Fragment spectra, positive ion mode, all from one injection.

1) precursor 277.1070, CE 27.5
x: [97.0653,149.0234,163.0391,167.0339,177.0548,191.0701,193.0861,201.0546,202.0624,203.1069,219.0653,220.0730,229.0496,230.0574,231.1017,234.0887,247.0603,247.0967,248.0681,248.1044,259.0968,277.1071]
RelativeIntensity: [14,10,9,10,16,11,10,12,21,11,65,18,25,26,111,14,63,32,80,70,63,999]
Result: Ion C15H17O5+, likely [M+H]+ of C15H16O5; structure open.
Peak formulas, by exact mass: 97.0653 C6H9O+ (loss of C9H8O4); 149.0234 C8H5O3+ (loss of C7H12O2); 163.0391 C9H7O3+ (loss of C6H10O2); 167.0339 C8H7O4+ (loss of C7H10O); 177.0548 C10H9O3+ (loss of C5H8O2); 191.0701 C11H11O3+ (loss of C4H6O2); 193.0861 C11H13O3+ (loss of C4H4O2); 201.0546 C12H9O3+ (loss of C3H8O2); 202.0624 C12H10O3+•; 203.1069 C13H15O2+ (loss of C2H2O3); 219.0653 C12H11O4+ (loss of C3H6O); 220.0730 C12H12O4+•; 229.0496 C13H9O4+ (loss of C2H8O); 230.0574 C13H10O4+•; 231.1017 C14H15O3+ (loss of CH2O2); 234.0887 C13H14O4+•; 247.0603 C13H11O5+ (loss of C2H6); 247.0967 C14H15O4+ (loss of CH2O); 248.0681 C13H12O5+•; 248.1044 C14H16O4+•; 259.0968 C15H15O4+ (loss of H2O); 277.1071 C15H17O5+ (precursor)

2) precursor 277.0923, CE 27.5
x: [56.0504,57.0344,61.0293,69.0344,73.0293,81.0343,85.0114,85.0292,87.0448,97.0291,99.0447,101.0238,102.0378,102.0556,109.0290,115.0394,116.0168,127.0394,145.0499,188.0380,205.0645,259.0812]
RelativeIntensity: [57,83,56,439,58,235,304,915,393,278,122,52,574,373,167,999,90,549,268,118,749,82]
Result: Composition C11H17O8+; not identified further.
Peak formulas, by exact mass: 57.0344 C3H5O+; 61.0293 C2H5O2+; 69.0344 C4H5O+; 73.0293 C3H5O2+; 81.0343 C5H5O+ (loss of C6H12O7); 85.0292 C4H5O2+ (loss of C7H12O6); 87.0448 C4H7O2+ (loss of C7H10O6); 97.0291 C5H5O2+ (loss of C6H12O6); 99.0447 C5H7O2+ (loss of C6H10O6); 101.0238 C4H5O3+ (loss of C7H12O5); 109.0290 C6H5O2+ (loss of C5H12O6); 115.0394 C5H7O3+ (loss of C6H10O5); 127.0394 C6H7O3+ (loss of C5H10O5); 145.0499 C6H9O4+ (loss of C5H8O4); 259.0812 C11H15O7+ (loss of H2O)

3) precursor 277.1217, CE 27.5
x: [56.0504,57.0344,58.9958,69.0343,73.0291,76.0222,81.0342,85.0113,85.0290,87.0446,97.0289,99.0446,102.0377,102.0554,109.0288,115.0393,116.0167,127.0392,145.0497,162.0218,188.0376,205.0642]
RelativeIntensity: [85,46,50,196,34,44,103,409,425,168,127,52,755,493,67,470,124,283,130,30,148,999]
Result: C11H21N2O4S+ fits the precursor and fragments; [M+H]+ of C11H20N2O4S. Structure not assigned.
Peak formulas, by exact mass: 56.0504 C3H6N+; 57.0344 C3H5O+; 58.9958 C2H3S+; 69.0343 C4H5O+; 76.0222 C2H6NS+; 81.0342 C5H5O+ (loss of C6H16N2O3S); 85.0113 C4H5S+ (loss of C7H16N2O4); 85.0290 C4H5O2+ (loss of C7H16N2O2S); 87.0446 C4H7O2+ (loss of C7H14N2O2S); 97.0289 C5H5O2+ (loss of C6H16N2O2S); 99.0446 C5H7O2+ (loss of C6H14N2O2S); 102.0377 C4H8NS+ (loss of C7H13NO4); 102.0554 C4H8NO2+ (loss of C7H13NO2S); 109.0288 C6H5O2+ (loss of C5H16N2O2S); 115.0393 C5H7O3+ (loss of C6H14N2OS); 116.0167 C4H6NOS+ (loss of C7H15NO3); 127.0392 C6H7O3+ (loss of C5H14N2OS); 145.0497 C6H9O4+ (loss of C5H12N2S); 188.0376 C7H10NO3S+ (loss of C4H11NO); 205.0642 C7H13N2O3S+ (loss of C4H8O)

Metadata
Source given for the study: Biancaea decapetala
Acquired on: Q Exactive
Dataset: Reference metabolome of Biancaea decapetala, several tissues, redundant spectra removed
